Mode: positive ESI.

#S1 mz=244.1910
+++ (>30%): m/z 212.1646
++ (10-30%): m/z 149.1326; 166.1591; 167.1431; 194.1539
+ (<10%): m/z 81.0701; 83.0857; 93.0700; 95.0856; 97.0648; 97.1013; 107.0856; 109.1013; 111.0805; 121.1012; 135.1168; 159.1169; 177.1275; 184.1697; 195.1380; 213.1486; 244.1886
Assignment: Composition C13H26NO3+; not identified further. Likely class: Fatty Acyls. Retention time: 503 s.
Peak assignments: 244.1886 precursor; 212.1646 C12H22NO2+ (loss of CH4O); 194.1539 C12H20NO+ (loss of CH6O2); 184.1697 C11H22NO+ (loss of C2H4O2); 167.1431 C11H19O+ (loss of C2H7NO2); 166.1591 C11H20N+ (loss of C2H6O3); 159.1169 C12H15+ (loss of CH11NO3); 149.1326 C11H17+ (loss of C2H9NO3); 121.1012 C9H13+; 107.0856 C8H11+; 93.0700 C7H9+; 83.0857 C6H11+; 81.0701 C6H9+

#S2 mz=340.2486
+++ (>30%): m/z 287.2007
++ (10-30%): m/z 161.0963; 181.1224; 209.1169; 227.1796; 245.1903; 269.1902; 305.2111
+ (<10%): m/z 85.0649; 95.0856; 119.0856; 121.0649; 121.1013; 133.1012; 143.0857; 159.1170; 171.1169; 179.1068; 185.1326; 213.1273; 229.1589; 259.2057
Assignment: Composition C19H34NO4+; not identified further. Retention time: 512 s.
Peak assignments: 305.2111 C19H29O3+ (loss of H2O + NH3); 287.2007 C19H27O2+ (loss of 2 H2O + NH3); 269.1902 C19H25O+ (loss of H9NO3); 245.1903 C17H25O+ (loss of C2H9NO3); 229.1589 C16H21O+; 227.1796 C17H23+; 209.1169 C12H17O3+; 185.1326 C14H17+; 181.1224 C11H17O2+; 179.1068 C11H15O2+; 171.1169 C13H15+; 161.0963 C11H13O+; 143.0857 C11H11+; 133.1012 C10H13+; 119.0856 C9H11+; 95.0856 C7H11+; 85.0649 C5H9O+

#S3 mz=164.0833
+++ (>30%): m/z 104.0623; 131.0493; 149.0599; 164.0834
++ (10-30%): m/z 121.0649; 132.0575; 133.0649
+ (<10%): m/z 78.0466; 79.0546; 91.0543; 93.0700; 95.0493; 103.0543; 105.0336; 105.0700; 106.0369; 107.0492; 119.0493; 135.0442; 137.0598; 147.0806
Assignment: Level 4: C10H12O2+. Retention time: 489 s.
Peak assignments: 164.0834 precursor; 149.0599 C9H9O2+ (loss of CH3); 147.0806 C10H11O+ (loss of HO); 133.0649 C9H9O+ (loss of CH3O); 132.0575 C9H8O+•; 131.0493 C9H7O+ (loss of CH5O); 121.0649 C8H9O+ (loss of C2H3O); 104.0623 C8H8+•; 103.0543 C8H7+ (loss of C2H5O2); 93.0700 C7H9+ (loss of C3H3O2)

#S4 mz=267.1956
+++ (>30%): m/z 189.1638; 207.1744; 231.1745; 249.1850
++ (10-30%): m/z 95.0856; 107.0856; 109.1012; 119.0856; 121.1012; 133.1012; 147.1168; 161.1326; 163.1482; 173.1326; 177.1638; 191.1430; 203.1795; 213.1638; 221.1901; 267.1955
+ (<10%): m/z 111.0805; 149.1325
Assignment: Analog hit: 12,15-dihydroxy-7-methyl-8-oxabicyclo[11.3.0]hexadeca-2,10-dien-9-one | CC1CCCC=CC2CC(O)CC2C(O)C=CC(=O)O1 | [M+H-H2O]+ | delta +4.0313 | +H4. That gives C16H27O3+. The formula is firmer than the structure. Retention time: 497 s.
Peak assignments: 267.1955 precursor; 249.1850 C16H25O2+ (loss of H2O); 231.1745 C16H23O+ (loss of 2 H2O); 221.1901 C15H25O+ (loss of CH2O2); 213.1638 C16H21+ (loss of 3 H2O); 207.1744 C14H23O+ (loss of C2H4O2); 203.1795 C15H23+ (loss of CH2O2 + H2O); 189.1638 C14H21+ (loss of C2H6O3); 177.1638 C13H21+ (loss of C3H6O3); 173.1326 C13H17+ (loss of C3H10O3); 163.1482 C12H19+; 161.1326 C12H17+; 149.1325 C11H17+; 147.1168 C11H15+; 133.1012 C10H13+; 121.1012 C9H13+; 119.0856 C9H11+; 111.0805 C7H11O+; 109.1012 C8H13+; 107.0856 C8H11+; 95.0856 C7H11+

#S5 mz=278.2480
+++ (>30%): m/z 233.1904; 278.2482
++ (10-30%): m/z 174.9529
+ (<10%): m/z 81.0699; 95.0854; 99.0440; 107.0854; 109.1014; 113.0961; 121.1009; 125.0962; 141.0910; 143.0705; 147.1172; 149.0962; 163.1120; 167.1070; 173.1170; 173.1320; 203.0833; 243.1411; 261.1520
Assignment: Composition C18H32NO+; not identified further. Retention time: 494 s.
Peak assignments: 278.2482 precursor; 233.1904 C16H25O+ (loss of C2H7N); 163.1120 C11H15O+; 95.0854 C7H11+

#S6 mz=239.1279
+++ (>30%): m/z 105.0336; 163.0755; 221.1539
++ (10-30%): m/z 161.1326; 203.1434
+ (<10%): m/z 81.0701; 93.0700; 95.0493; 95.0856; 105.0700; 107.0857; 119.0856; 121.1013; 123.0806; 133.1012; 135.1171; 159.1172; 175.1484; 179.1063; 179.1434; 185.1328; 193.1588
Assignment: Ion C13H19O4+, likely [M+H]+ of C13H18O4; structure open. Likely class: Benzene and substituted derivatives. Retention time: 486 s.
Peak assignments: 179.1063 C11H15O2+ (loss of C2H4O2); 163.0755 C10H11O2+ (loss of C3H8O2); 161.1326 C12H17+ (loss of CH2O4); 159.1172 C12H15+ (loss of CH4O4); 135.1171 C10H15+; 133.1012 C10H13+; 119.0856 C9H11+; 107.0857 C8H11+; 105.0336 C7H5O+

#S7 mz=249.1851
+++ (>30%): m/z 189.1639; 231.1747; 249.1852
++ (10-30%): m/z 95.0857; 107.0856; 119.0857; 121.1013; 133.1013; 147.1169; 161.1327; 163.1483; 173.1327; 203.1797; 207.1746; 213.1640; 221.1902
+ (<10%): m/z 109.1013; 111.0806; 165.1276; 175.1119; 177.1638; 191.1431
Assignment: Composition C16H25O2+; not identified further. Likely class: Prenol lipids. Possibly an in-source product of S4. Retention time: 497 s.
Peak assignments: 249.1852 precursor; 231.1747 C16H23O+ (loss of H2O); 221.1902 C15H25O+ (loss of CO); 213.1640 C16H21+ (loss of 2 H2O); 207.1746 C14H23O+ (loss of C2H2O); 203.1797 C15H23+ (loss of CH2O2); 191.1431 C13H19O+ (loss of C3H6O); 189.1639 C14H21+ (loss of C2H4O2); 177.1638 C13H21+ (loss of C3H4O2); 175.1119 C12H15O+ (loss of C4H10O); 173.1327 C13H17+ (loss of C3H8O2); 165.1276 C11H17O+ (loss of C5H8O); 163.1483 C12H19+ (loss of C4H6O2); 161.1327 C12H17+ (loss of C4H8O2); 147.1169 C11H15+; 133.1013 C10H13+; 121.1013 C9H13+; 119.0857 C9H11+; 111.0806 C7H11O+; 109.1013 C8H13+; 107.0856 C8H11+; 95.0857 C7H11+

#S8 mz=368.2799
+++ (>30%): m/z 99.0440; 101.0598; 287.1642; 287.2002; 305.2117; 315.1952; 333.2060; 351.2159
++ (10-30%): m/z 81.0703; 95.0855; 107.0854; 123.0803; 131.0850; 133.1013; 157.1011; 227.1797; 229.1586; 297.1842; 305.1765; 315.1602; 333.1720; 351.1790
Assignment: Composition C21H38NO4+; not identified further. Retention time: 509 s.
Peak assignments: 305.2117 C19H29O3+ (loss of C2H9NO); 287.2002 C19H27O2+ (loss of C2H11NO2); 157.1011 C12H13+; 133.1013 C10H13+; 131.0850 C10H11+; 123.0803 C8H11O+; 107.0854 C8H11+; 101.0598 C5H9O2+; 99.0440 C5H7O2+; 95.0855 C7H11+; 81.0703 C6H9+

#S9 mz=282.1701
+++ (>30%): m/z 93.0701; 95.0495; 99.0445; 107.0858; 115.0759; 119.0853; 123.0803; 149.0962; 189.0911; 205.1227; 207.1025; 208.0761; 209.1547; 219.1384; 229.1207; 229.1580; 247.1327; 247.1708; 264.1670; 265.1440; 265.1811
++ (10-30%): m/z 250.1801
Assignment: Ion C15H24NO4+, likely [M+NH4]+ of C15H20O4; structure open. Retention time: 490 s.
Peak assignments: 265.1440 C15H21O4+ (loss of NH3); 247.1327 C15H19O3+ (loss of H2O + NH3); 219.1384 C14H19O2+ (loss of CH5NO2); 209.1547 C13H21O2+ (loss of C2H3NO2); 207.1025 C12H15O3+ (loss of C3H9NO); 205.1227 C13H17O2+ (loss of C2H7NO2); 189.0911 C12H13O2+ (loss of C3H11NO2); 149.0962 C10H13O+; 123.0803 C8H11O+; 119.0853 C9H11+; 115.0759 C6H11O2+; 107.0858 C8H11+; 99.0445 C5H7O2+; 95.0495 C6H7O+; 93.0701 C7H9+

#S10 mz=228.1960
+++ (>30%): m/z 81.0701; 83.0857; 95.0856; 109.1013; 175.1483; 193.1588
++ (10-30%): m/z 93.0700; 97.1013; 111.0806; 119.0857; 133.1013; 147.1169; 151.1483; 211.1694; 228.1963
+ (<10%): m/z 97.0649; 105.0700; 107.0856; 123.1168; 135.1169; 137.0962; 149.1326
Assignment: Composition C13H26NO2+; not identified further. Likely class: Fatty Acyls. Retention time: 496 s.
Peak assignments: 228.1963 precursor; 211.1694 C13H23O2+ (loss of NH3); 193.1588 C13H21O+ (loss of H2O + NH3); 175.1483 C13H19+ (loss of 2 H2O + NH3); 151.1483 C11H19+ (loss of C2H7NO2); 149.1326 C11H17+ (loss of C2H9NO2); 147.1169 C11H15+ (loss of C2H11NO2); 135.1169 C10H15+ (loss of C3H11NO2); 133.1013 C10H13+ (loss of C3H13NO2); 123.1168 C9H15+; 119.0857 C9H11+; 111.0806 C7H11O+; 109.1013 C8H13+; 107.0856 C8H11+; 105.0700 C8H9+; 97.1013 C7H13+; 97.0649 C6H9O+; 95.0856 C7H11+; 93.0700 C7H9+; 83.0857 C6H11+; 81.0701 C6H9+

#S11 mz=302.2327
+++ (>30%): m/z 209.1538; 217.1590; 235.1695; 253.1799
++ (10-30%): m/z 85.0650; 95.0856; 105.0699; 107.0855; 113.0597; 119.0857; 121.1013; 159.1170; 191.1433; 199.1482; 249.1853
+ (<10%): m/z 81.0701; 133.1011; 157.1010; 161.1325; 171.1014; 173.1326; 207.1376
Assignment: Composition C16H32NO4+; not identified further. Retention time: 496 s.
Peak assignments: 253.1799 C15H25O3+ (loss of CH7NO); 249.1853 C16H25O2+ (loss of 2 H2O + NH3); 235.1695 C15H23O2+ (loss of CH9NO2); 217.1590 C15H21O+ (loss of CH11NO3); 209.1538 C13H21O2+ (loss of C3H11NO2); 207.1376 C13H19O2+ (loss of C3H13NO2); 199.1482 C15H19+; 191.1433 C13H19O+; 173.1326 C13H17+; 171.1014 C9H15O3+; 161.1325 C12H17+; 159.1170 C12H15+; 157.1010 C12H13+; 133.1011 C10H13+; 121.1013 C9H13+; 119.0857 C9H11+; 113.0597 C6H9O2+; 107.0855 C8H11+; 105.0699 C8H9+; 95.0856 C7H11+; 85.0650 C5H9O+; 81.0701 C6H9+

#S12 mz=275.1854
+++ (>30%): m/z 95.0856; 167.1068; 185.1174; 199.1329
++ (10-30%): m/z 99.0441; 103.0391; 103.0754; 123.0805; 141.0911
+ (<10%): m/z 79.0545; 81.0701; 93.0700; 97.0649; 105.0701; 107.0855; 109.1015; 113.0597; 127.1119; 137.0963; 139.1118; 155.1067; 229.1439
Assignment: Composition C14H27O5+; not identified further. Retention time: 506 s.
Peak assignments: 199.1329 C11H19O3+ (loss of C3H8O2); 185.1174 C10H17O3+ (loss of C4H10O2); 155.1067 C9H15O2+; 141.0911 C8H13O2+; 137.0963 C9H13O+; 123.0805 C8H11O+; 105.0701 C8H9+; 103.0754 C5H11O2+; 103.0391 C4H7O3+; 99.0441 C5H7O2+; 95.0856 C7H11+; 93.0700 C7H9+; 81.0701 C6H9+; 79.0545 C6H7+

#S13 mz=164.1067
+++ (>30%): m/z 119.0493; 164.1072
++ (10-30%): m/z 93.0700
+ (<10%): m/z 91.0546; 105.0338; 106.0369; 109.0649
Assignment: Composition C10H14NO+; not identified further. Likely class: Benzene and substituted derivatives. Retention time: 477 s.
Peak assignments: 164.1072 precursor; 119.0493 C8H7O+ (loss of C2H7N); 109.0649 C7H9O+ (loss of C3H5N); 105.0338 C7H5O+ (loss of C3H9N); 93.0700 C7H9+ (loss of C3H5NO)

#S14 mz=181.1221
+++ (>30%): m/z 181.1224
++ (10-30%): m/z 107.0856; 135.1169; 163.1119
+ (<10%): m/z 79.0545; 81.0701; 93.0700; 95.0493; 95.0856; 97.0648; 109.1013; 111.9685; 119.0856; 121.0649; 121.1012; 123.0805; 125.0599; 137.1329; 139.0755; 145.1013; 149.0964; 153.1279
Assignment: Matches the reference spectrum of Dihydroactinidiolide. Formula C11H16O2, ion [M+H]+, structure CC1(C)CCCC2(C)OC(=O)C=C12. Belongs to Organoheterocyclic compounds / Benzofurans. Retention time: 482 s.
Peak assignments: 181.1224 precursor; 163.1119 C11H15O+ (loss of H2O); 153.1279 C10H17O+ (loss of CO); 145.1013 C11H13+ (loss of 2 H2O); 139.0755 C8H11O2+ (loss of C3H6); 137.1329 C10H17+ (loss of CO2); 135.1169 C10H15+ (loss of CH2O2); 125.0599 C7H9O2+ (loss of C4H8); 123.0805 C8H11O+ (loss of C3H6O); 121.1012 C9H13+ (loss of C2H4O2); 121.0649 C8H9O+ (loss of C3H8O); 119.0856 C9H11+ (loss of C2H6O2); 109.1013 C8H13+ (loss of C3H4O2); 107.0856 C8H11+ (loss of C3H6O2); 97.0648 C6H9O+ (loss of C5H8O); 95.0856 C7H11+ (loss of C4H6O2); 93.0700 C7H9+ (loss of C4H8O2); 81.0701 C6H9+; 79.0545 C6H7+

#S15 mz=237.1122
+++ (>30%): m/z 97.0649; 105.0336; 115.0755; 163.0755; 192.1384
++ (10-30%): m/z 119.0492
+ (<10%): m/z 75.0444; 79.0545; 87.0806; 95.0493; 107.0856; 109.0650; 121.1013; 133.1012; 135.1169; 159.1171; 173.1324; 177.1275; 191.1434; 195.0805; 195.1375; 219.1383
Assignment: Ion C13H17O4+, likely [M+H]+ of C13H16O4; structure open. Likely class: Benzene and substituted derivatives. Retention time: 490 s.
Peak assignments: 163.0755 C10H11O2+ (loss of C3H6O2); 119.0492 C8H7O+; 115.0755 C6H11O2+; 105.0336 C7H5O+; 97.0649 C6H9O+; 87.0806 C5H11O+; 75.0444 C3H7O2+

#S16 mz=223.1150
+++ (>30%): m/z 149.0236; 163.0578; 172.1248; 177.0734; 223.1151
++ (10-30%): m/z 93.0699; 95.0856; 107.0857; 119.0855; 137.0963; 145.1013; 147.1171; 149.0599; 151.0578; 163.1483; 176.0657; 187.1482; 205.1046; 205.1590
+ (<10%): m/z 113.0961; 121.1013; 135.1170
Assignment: Composition C13H19OS+; not identified further. Retention time: 485 s.
Peak assignments: 223.1151 precursor; 205.1046 C13H17S+ (loss of H2O); 177.0734 C11H13S+ (loss of C2H6O); 176.0657 C11H12S+•; 172.1248 C13H16+•; 163.1483 C12H19+ (loss of COS); 163.0578 C10H11S+ (loss of C3H8O); 151.0578 C9H11S+ (loss of C4H8O); 147.1171 C11H15+ (loss of C2H4OS); 145.1013 C11H13+ (loss of C2H6OS); 137.0963 C9H13O+ (loss of C4H6S); 135.1170 C10H15+ (loss of C3H4OS); 121.1013 C9H13+; 119.0855 C9H11+; 113.0961 C7H13O+; 107.0857 C8H11+; 95.0856 C7H11+; 93.0699 C7H9+

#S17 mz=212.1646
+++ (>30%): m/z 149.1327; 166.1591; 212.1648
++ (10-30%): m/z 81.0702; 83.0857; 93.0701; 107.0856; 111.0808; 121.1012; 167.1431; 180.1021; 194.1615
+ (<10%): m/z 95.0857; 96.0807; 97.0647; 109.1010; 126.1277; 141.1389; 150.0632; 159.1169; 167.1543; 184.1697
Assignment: Composition C12H22NO2+; not identified further. Retention time: 504 s.
Peak assignments: 212.1648 precursor; 184.1697 C11H22NO+ (loss of CO); 167.1431 C11H19O+ (loss of CH3NO); 166.1591 C11H20N+ (loss of CH2O2); 159.1169 C12H15+ (loss of 2 H2O + NH3); 149.1327 C11H17+ (loss of CH5NO2); 126.1277 C8H16N+ (loss of C4H6O2); 121.1012 C9H13+ (loss of C3H9NO2); 111.0808 C7H11O+; 109.1010 C8H13+; 107.0856 C8H11+; 97.0647 C6H9O+; 96.0807 C6H10N+; 95.0857 C7H11+; 93.0701 C7H9+; 83.0857 C6H11+; 81.0702 C6H9+

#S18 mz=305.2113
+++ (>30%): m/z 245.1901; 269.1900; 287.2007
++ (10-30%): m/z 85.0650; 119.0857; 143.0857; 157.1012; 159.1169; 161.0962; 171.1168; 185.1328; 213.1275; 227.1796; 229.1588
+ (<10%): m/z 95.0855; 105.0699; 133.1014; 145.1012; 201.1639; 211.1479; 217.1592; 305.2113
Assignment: Composition C19H29O3+; not identified further. Retention time: 511 s.
Peak assignments: 305.2113 precursor; 287.2007 C19H27O2+ (loss of H2O); 269.1900 C19H25O+ (loss of 2 H2O); 245.1901 C17H25O+ (loss of C2H4O2); 229.1588 C16H21O+ (loss of C3H8O2); 227.1796 C17H23+ (loss of C2H6O3); 217.1592 C15H21O+ (loss of C4H8O2); 211.1479 C16H19+ (loss of C3H10O3); 201.1639 C15H21+; 185.1328 C14H17+; 171.1168 C13H15+; 161.0962 C11H13O+; 159.1169 C12H15+; 157.1012 C12H13+; 145.1012 C11H13+; 143.0857 C11H11+; 133.1014 C10H13+; 119.0857 C9H11+; 105.0699 C8H9+; 95.0855 C7H11+; 85.0650 C5H9O+

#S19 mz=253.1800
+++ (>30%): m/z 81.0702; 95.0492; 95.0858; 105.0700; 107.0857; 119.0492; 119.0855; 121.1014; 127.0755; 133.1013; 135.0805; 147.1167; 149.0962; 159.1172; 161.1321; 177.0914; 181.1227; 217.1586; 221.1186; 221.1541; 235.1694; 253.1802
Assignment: Ion C15H25O3+, likely [M+H]+ of C15H24O3; structure open. Retention time: 502 s.
Peak assignments: 253.1802 precursor; 235.1694 C15H23O2+ (loss of H2O); 221.1541 C14H21O2+ (loss of CH4O); 217.1586 C15H21O+ (loss of 2 H2O); 181.1227 C11H17O2+ (loss of C4H8O); 161.1321 C12H17+ (loss of C3H8O3); 159.1172 C12H15+ (loss of C3H10O3); 149.0962 C10H13O+; 147.1167 C11H15+; 135.0805 C9H11O+; 133.1013 C10H13+; 127.0755 C7H11O2+; 121.1014 C9H13+; 119.0855 C9H11+; 119.0492 C8H7O+; 107.0857 C8H11+; 105.0700 C8H9+; 95.0858 C7H11+; 95.0492 C6H7O+; 81.0702 C6H9+

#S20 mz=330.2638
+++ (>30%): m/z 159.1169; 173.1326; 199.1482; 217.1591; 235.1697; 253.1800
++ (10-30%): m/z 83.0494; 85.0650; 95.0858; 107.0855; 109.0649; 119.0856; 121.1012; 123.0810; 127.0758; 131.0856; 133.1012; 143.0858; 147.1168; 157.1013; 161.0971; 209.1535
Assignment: Composition C18H36NO4+; not identified further. Retention time: 487 s.
Peak assignments: 253.1800 C15H25O3+ (loss of C3H11NO); 235.1697 C15H23O2+ (loss of C3H13NO2); 217.1591 C15H21O+; 199.1482 C15H19+; 173.1326 C13H17+; 161.0971 C11H13O+; 159.1169 C12H15+; 157.1013 C12H13+; 147.1168 C11H15+; 143.0858 C11H11+; 133.1012 C10H13+; 131.0856 C10H11+; 127.0758 C7H11O2+; 123.0810 C8H11O+; 121.1012 C9H13+; 119.0856 C9H11+; 109.0649 C7H9O+; 107.0855 C8H11+; 95.0858 C7H11+; 85.0650 C5H9O+; 83.0494 C5H7O+

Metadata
Source given for the study: environmental samples
MS platform: Q Exactive
This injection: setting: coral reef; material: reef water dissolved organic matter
Dataset: Moorea2021 Diel PearlJam Recharge
Accession: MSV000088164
